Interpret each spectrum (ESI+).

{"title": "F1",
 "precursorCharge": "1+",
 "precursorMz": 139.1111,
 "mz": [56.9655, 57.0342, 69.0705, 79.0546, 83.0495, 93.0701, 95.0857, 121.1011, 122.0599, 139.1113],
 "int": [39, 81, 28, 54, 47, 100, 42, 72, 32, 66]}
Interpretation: The ion is C9H15O+. Confidence 1.00. Retention 8.4 min.
Peak assignments: m/z 139.1113 C9H15O+ precursor; m/z 121.1011 C9H13+; m/z 95.0857 C7H11+; m/z 93.0701 C7H9+; m/z 83.0495 C5H7O+; m/z 79.0546 C6H7+; m/z 69.0705 C5H9+; m/z 57.0342 C3H5O+

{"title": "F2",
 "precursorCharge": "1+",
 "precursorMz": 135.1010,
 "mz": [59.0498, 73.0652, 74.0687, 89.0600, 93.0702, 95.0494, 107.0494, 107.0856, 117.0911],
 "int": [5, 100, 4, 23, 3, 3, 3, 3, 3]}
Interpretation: The ion is C6H15O3+. Confidence 1.00. Retention 8.4 min.
Peak assignments: m/z 89.0600 C4H9O2+; m/z 73.0652 C4H9O+; m/z 59.0498 C3H7O+

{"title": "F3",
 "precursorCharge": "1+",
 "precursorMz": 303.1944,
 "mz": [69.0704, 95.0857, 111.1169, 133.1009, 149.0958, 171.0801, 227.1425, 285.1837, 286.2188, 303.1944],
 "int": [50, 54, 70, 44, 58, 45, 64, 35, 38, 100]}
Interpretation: The ion is C19H27O3+. Confidence 1.00. Retention 8.4 min.
Peak assignments: m/z 303.1944 C19H27O3+ precursor; m/z 285.1837 C19H25O2+; m/z 227.1425 C16H19O+; m/z 171.0801 C12H11O+; m/z 149.0958 C10H13O+; m/z 133.1009 C10H13+; m/z 111.1169 C8H15+; m/z 95.0857 C7H11+; m/z 69.0704 C5H9+

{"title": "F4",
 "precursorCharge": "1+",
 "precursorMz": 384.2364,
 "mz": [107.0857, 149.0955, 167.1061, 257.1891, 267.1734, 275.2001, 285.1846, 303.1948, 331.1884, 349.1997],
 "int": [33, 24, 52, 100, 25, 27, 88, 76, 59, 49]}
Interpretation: Ion C20H34NO6+, likely [M+NH4]+ of C20H30O6; structure open. Confidence 0.94. Retention 8.4 min.
Peak assignments: m/z 349.1997 C20H29O5+; m/z 303.1948 C19H27O3+; m/z 285.1846 C19H25O2+; m/z 275.2001 C18H27O2+; m/z 267.1734 C19H23O+; m/z 257.1891 C18H25O+; m/z 167.1061 C10H15O2+; m/z 149.0955 C10H13O+; m/z 107.0857 C8H11+

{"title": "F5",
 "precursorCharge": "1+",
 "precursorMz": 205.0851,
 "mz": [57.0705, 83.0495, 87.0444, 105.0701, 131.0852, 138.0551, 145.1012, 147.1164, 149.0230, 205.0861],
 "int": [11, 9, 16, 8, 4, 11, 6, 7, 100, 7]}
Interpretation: The ion is C12H13O3+. Confidence 1.00. Retention 8.5 min.
Peak assignments: m/z 205.0861 C12H13O3+ precursor; m/z 149.0230 C8H5O3+; m/z 105.0701 C8H9+; m/z 87.0444 C4H7O2+; m/z 83.0495 C5H7O+; m/z 57.0705 C4H9+

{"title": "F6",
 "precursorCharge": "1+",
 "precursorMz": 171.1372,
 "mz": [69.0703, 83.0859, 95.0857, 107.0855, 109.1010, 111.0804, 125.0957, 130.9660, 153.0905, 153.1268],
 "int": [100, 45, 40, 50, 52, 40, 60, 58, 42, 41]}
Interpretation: The ion is C10H19O2+. Confidence 0.92. Retention 8.5 min.
Peak assignments: m/z 153.1268 C10H17O+; m/z 125.0957 C8H13O+; m/z 111.0804 C7H11O+; m/z 109.1010 C8H13+; m/z 107.0855 C8H11+; m/z 95.0857 C7H11+; m/z 83.0859 C6H11+; m/z 69.0703 C5H9+

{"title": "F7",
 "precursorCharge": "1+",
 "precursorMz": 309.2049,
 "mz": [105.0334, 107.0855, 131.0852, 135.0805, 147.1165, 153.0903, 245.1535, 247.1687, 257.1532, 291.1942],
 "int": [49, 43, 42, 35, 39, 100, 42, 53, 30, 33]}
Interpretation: The ion is C18H29O4+. Confidence 0.93. Retention 8.5 min.
Peak assignments: m/z 291.1942 C18H27O3+; m/z 257.1532 C17H21O2+; m/z 247.1687 C16H23O2+; m/z 245.1535 C16H21O2+; m/z 153.0903 C9H13O2+; m/z 147.1165 C11H15+; m/z 135.0805 C9H11O+; m/z 131.0852 C10H11+; m/z 107.0855 C8H11+; m/z 105.0334 C7H5O+

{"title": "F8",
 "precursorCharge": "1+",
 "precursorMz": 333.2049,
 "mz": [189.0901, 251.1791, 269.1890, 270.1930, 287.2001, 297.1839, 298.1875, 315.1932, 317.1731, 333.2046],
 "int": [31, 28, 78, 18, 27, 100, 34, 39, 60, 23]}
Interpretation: The ion is C20H29O4+. Confidence 1.00. Retention 8.5 min.
Peak assignments: m/z 333.2046 C20H29O4+ precursor; m/z 317.1731 C19H25O4+; m/z 297.1839 C20H25O2+; m/z 287.2001 C19H27O2+; m/z 269.1890 C19H25O+; m/z 251.1791 C19H23+; m/z 189.0901 C12H13O2+

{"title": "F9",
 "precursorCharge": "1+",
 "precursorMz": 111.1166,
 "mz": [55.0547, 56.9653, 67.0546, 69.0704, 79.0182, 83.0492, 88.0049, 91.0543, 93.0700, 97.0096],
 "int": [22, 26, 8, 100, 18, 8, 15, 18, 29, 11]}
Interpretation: The ion is C8H15+. Confidence 1.00. Retention 8.5 min.
Peak assignments: m/z 69.0704 C5H9+; m/z 67.0546 C5H7+; m/z 55.0547 C4H7+

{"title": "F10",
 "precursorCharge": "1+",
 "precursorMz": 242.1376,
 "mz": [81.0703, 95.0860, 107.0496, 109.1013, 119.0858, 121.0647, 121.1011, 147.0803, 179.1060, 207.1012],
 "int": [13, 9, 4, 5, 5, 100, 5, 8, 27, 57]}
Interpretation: Ion C12H20NO4+, likely [M+NH4]+ of C12H16O4; structure open. Confidence 0.99. Retention 8.5 min.
Peak assignments: m/z 207.1012 C12H15O3+; m/z 179.1060 C11H15O2+; m/z 147.0803 C10H11O+; m/z 121.1011 C9H13+; m/z 121.0647 C8H9O+; m/z 119.0858 C9H11+; m/z 109.1013 C8H13+; m/z 107.0496 C7H7O+; m/z 95.0860 C7H11+; m/z 81.0703 C6H9+

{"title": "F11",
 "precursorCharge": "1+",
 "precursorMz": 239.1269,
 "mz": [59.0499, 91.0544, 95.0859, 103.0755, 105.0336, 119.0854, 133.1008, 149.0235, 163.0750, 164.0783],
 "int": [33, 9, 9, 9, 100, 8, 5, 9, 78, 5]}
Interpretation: Ion C13H19O4+, likely [M+H]+ of C13H18O4; structure open. Confidence 0.92. Retention 8.5 min.
Peak assignments: m/z 163.0750 C10H11O2+; m/z 133.1008 C10H13+; m/z 119.0854 C9H11+; m/z 105.0336 C7H5O+; m/z 103.0755 C5H11O2+; m/z 95.0859 C7H11+; m/z 91.0544 C7H7+; m/z 59.0499 C3H7O+

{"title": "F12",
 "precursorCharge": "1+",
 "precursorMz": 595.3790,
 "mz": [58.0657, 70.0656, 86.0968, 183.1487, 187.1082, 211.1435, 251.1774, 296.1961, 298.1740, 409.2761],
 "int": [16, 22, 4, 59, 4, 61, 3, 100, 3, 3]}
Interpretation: The ion is C29H51N6O7+. Confidence 0.97. Retention 8.5 min.
Peak assignments: m/z 296.1961 C15H26N3O3+; m/z 211.1435 C11H19N2O2+; m/z 187.1082 C8H15N2O3+; m/z 183.1487 C10H19N2O+; m/z 86.0968 C5H12N+; m/z 70.0656 C4H8N+; m/z 58.0657 C3H8N+

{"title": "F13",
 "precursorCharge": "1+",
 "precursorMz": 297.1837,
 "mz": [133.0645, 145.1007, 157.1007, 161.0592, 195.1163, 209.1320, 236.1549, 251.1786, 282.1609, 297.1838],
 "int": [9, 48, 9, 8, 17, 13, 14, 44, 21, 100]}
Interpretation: The ion is C20H25O2+. Likely class: Prenol lipids. Confidence 1.00. Retention 8.5 min.
Peak assignments: m/z 297.1838 C20H25O2+ precursor; m/z 282.1609 C19H22O2+•; m/z 251.1786 C19H23+; m/z 236.1549 C18H20+•; m/z 209.1320 C16H17+; m/z 195.1163 C15H15+; m/z 161.0592 C10H9O2+; m/z 157.1007 C12H13+; m/z 145.1007 C11H13+; m/z 133.0645 C9H9O+

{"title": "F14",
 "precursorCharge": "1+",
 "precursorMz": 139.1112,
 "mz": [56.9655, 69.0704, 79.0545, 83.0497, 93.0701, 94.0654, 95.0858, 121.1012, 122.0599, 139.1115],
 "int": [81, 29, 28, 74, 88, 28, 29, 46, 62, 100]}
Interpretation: The ion is C9H15O+. Confidence 1.00. Retention 8.5 min.
Peak assignments: m/z 139.1115 C9H15O+ precursor; m/z 121.1012 C9H13+; m/z 95.0858 C7H11+; m/z 93.0701 C7H9+; m/z 83.0497 C5H7O+; m/z 79.0545 C6H7+; m/z 69.0704 C5H9+

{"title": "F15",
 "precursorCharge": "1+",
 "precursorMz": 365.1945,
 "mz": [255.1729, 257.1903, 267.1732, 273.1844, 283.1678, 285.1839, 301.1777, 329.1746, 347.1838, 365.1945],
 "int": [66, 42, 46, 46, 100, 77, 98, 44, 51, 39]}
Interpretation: Ion C20H29O6+, likely [M+H]+ of C20H28O6; structure open. Confidence 0.90. Retention 8.5 min.
Peak assignments: m/z 365.1945 C20H29O6+ precursor; m/z 347.1838 C20H27O5+; m/z 329.1746 C20H25O4+; m/z 285.1839 C19H25O2+; m/z 283.1678 C19H23O2+; m/z 273.1844 C18H25O2+; m/z 267.1732 C19H23O+; m/z 257.1903 C18H25O+

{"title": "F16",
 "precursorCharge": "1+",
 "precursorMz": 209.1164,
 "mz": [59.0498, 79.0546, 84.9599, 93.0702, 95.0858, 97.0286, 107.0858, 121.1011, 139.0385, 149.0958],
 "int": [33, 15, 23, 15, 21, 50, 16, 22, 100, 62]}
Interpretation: The ion is C12H17O3+. Confidence 1.00. Retention 8.6 min.
Peak assignments: m/z 149.0958 C10H13O+; m/z 139.0385 C7H7O3+; m/z 121.1011 C9H13+; m/z 107.0858 C8H11+; m/z 97.0286 C5H5O2+; m/z 95.0858 C7H11+; m/z 93.0702 C7H9+; m/z 79.0546 C6H7+; m/z 59.0498 C3H7O+

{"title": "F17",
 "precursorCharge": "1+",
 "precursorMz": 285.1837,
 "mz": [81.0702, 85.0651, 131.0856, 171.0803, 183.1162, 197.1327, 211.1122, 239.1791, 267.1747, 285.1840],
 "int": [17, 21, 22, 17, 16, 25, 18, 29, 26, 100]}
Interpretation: The ion is C19H25O2+. Confidence 1.00. Retention 8.6 min.
Peak assignments: m/z 285.1840 C19H25O2+ precursor; m/z 267.1747 C19H23O+; m/z 239.1791 C18H23+; m/z 211.1122 C15H15O+; m/z 197.1327 C15H17+; m/z 183.1162 C14H15+; m/z 171.0803 C12H11O+; m/z 131.0856 C10H11+; m/z 85.0651 C5H9O+; m/z 81.0702 C6H9+

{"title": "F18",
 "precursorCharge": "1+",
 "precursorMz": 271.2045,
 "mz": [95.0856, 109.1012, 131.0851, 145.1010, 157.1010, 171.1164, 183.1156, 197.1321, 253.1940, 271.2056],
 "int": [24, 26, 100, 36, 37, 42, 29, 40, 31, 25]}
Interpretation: The ion is C19H27O+. Likely class: Prenol lipids. Confidence 1.00. Retention 8.6 min.
Peak assignments: m/z 271.2056 C19H27O+ precursor; m/z 253.1940 C19H25+; m/z 197.1321 C15H17+; m/z 171.1164 C13H15+; m/z 157.1010 C12H13+; m/z 145.1010 C11H13+; m/z 131.0851 C10H11+; m/z 109.1012 C8H13+; m/z 95.0856 C7H11+

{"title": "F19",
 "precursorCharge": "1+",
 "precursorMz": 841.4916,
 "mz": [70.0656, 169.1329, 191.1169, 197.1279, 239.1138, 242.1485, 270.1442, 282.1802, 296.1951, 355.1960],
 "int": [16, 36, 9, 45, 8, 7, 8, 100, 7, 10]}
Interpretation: Unknown. Retention 8.6 min.

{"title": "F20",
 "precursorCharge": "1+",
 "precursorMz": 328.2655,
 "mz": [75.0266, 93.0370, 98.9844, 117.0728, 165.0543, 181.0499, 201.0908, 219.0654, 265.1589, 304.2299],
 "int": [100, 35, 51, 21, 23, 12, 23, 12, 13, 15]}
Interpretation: Not annotated. Retention 8.7 min.

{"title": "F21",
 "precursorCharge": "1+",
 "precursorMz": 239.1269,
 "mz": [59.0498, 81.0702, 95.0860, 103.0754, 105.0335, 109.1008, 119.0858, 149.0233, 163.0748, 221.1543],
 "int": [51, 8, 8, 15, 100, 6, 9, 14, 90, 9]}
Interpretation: Ion C13H19O4+, likely [M+H]+ of C13H18O4; structure open. Confidence 0.96. Retention 8.7 min.
Candidates for C13H18O4 [M+H]+, with the chance of each: 2-[2-(2-methoxyethoxy)ethoxy]-1-phenylethanone, COCCOCCOCC(=O)c1ccccc1 14%; 1-(2-hydroxypropoxy)propan-2-yl benzoate, CC(O)COCC(C)OC(=O)c1ccccc1 9%; other 77%
Peak assignments: m/z 163.0748 C10H11O2+; m/z 119.0858 C9H11+; m/z 109.1008 C8H13+; m/z 105.0335 C7H5O+; m/z 103.0754 C5H11O2+; m/z 95.0860 C7H11+; m/z 81.0702 C6H9+; m/z 59.0498 C3H7O+

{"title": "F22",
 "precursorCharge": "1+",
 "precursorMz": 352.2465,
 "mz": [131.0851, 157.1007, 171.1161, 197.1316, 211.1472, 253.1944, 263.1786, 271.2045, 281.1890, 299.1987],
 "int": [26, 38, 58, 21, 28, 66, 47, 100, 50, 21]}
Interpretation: Ion C20H34NO4+, likely [M+NH4]+ of C20H30O4; structure open. Likely class: Prenol lipids. Confidence 0.99. Retention 8.7 min.
Peak assignments: m/z 281.1890 C20H25O+; m/z 271.2045 C19H27O+; m/z 263.1786 C20H23+; m/z 253.1944 C19H25+; m/z 171.1161 C13H15+; m/z 157.1007 C12H13+; m/z 131.0851 C10H11+

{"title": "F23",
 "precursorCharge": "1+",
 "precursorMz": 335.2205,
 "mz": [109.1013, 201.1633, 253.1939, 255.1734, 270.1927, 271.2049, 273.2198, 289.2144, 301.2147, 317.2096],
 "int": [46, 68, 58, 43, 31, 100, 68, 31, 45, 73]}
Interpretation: The ion is C20H31O4+. Confidence 1.00. Retention 8.8 min.
Peak assignments: m/z 317.2096 C20H29O3+; m/z 273.2198 C19H29O+; m/z 271.2049 C19H27O+; m/z 255.1734 C18H23O+; m/z 253.1939 C19H25+; m/z 201.1633 C15H21+; m/z 109.1013 C8H13+

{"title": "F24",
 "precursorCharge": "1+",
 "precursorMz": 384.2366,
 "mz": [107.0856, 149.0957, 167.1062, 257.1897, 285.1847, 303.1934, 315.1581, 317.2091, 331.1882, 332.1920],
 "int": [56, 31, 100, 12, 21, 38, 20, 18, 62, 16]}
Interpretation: Ion C20H34NO6+, likely [M+NH4]+ of C20H30O6; structure open. Likely class: Prenol lipids. Confidence 0.94. Retention 8.8 min.
Peak assignments: m/z 285.1847 C19H25O2+; m/z 257.1897 C18H25O+; m/z 167.1062 C10H15O2+; m/z 149.0957 C10H13O+; m/z 107.0856 C8H11+

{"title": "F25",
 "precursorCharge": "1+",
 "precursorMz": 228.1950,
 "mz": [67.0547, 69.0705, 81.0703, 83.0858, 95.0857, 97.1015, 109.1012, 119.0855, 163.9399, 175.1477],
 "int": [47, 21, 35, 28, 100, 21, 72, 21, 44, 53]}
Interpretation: The ion is C13H26NO2+. Confidence 1.00. Retention 8.8 min.
Peak assignments: m/z 175.1477 C13H19+; m/z 119.0855 C9H11+; m/z 109.1012 C8H13+; m/z 97.1015 C7H13+; m/z 95.0857 C7H11+; m/z 83.0858 C6H11+; m/z 81.0703 C6H9+; m/z 69.0705 C5H9+; m/z 67.0547 C5H7+

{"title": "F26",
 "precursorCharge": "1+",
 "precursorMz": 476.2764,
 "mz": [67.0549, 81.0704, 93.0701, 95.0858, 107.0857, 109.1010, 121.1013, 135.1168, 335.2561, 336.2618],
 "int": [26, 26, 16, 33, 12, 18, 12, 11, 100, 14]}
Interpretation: LPE 18:3, C23H42NO7P, [M+H]+; lysophosphatidylethanolamine by its class-specific fragments. Double-bond position and branching are not determined. Retention 8.8 min.
Peak assignments: m/z 135.1168 C10H15+; m/z 121.1013 C9H13+; m/z 109.1010 C8H13+; m/z 107.0857 C8H11+; m/z 95.0858 C7H11+; m/z 93.0701 C7H9+; m/z 81.0704 C6H9+; m/z 67.0549 C5H7+

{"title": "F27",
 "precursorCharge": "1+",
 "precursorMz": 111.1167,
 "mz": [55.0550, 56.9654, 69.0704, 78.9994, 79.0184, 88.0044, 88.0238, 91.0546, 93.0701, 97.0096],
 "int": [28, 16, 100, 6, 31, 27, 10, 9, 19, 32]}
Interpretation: The ion is C8H15+. Confidence 1.00. Retention 8.9 min.
Peak assignments: m/z 69.0704 C5H9+; m/z 55.0550 C4H7+

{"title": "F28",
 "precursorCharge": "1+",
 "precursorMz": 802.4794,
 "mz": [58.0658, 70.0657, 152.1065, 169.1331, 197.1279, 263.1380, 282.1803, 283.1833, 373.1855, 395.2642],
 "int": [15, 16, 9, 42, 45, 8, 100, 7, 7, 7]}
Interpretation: No annotation. Retention 8.9 min.

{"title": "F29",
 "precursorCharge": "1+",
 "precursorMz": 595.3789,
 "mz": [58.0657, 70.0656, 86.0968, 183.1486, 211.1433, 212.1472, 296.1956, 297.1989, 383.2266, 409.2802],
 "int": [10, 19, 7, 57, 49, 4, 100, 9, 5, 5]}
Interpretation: Ion C29H51N6O7+, likely [M+H]+ of C29H50N6O7; structure open. Confidence 0.95. Retention 8.9 min.
Peak assignments: m/z 409.2802 C21H37N4O4+; m/z 296.1956 C15H26N3O3+; m/z 211.1433 C11H19N2O2+; m/z 183.1486 C10H19N2O+; m/z 86.0968 C5H12N+; m/z 70.0656 C4H8N+; m/z 58.0657 C3H8N+

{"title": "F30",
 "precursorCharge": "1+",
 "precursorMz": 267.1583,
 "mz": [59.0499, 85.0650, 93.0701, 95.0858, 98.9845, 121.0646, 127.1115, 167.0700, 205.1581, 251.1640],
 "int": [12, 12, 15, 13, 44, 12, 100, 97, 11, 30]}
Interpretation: Ion C15H23O4+, likely [M+H]+ of C15H22O4; structure open. Confidence 0.94. Retention 8.9 min.
Peak assignments: m/z 205.1581 C14H21O+; m/z 167.0700 C9H11O3+; m/z 127.1115 C8H15O+; m/z 121.0646 C8H9O+; m/z 95.0858 C7H11+; m/z 93.0701 C7H9+; m/z 85.0650 C5H9O+; m/z 59.0499 C3H7O+

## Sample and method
Organisms in the study include: Bacteria, Fungi
Mass spectrometer: Q Exactive Plus
Preparation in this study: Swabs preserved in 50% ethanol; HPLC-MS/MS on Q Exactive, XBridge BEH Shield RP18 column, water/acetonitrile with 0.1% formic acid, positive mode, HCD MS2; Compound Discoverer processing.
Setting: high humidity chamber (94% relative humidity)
Material: building material coupon swab
Study: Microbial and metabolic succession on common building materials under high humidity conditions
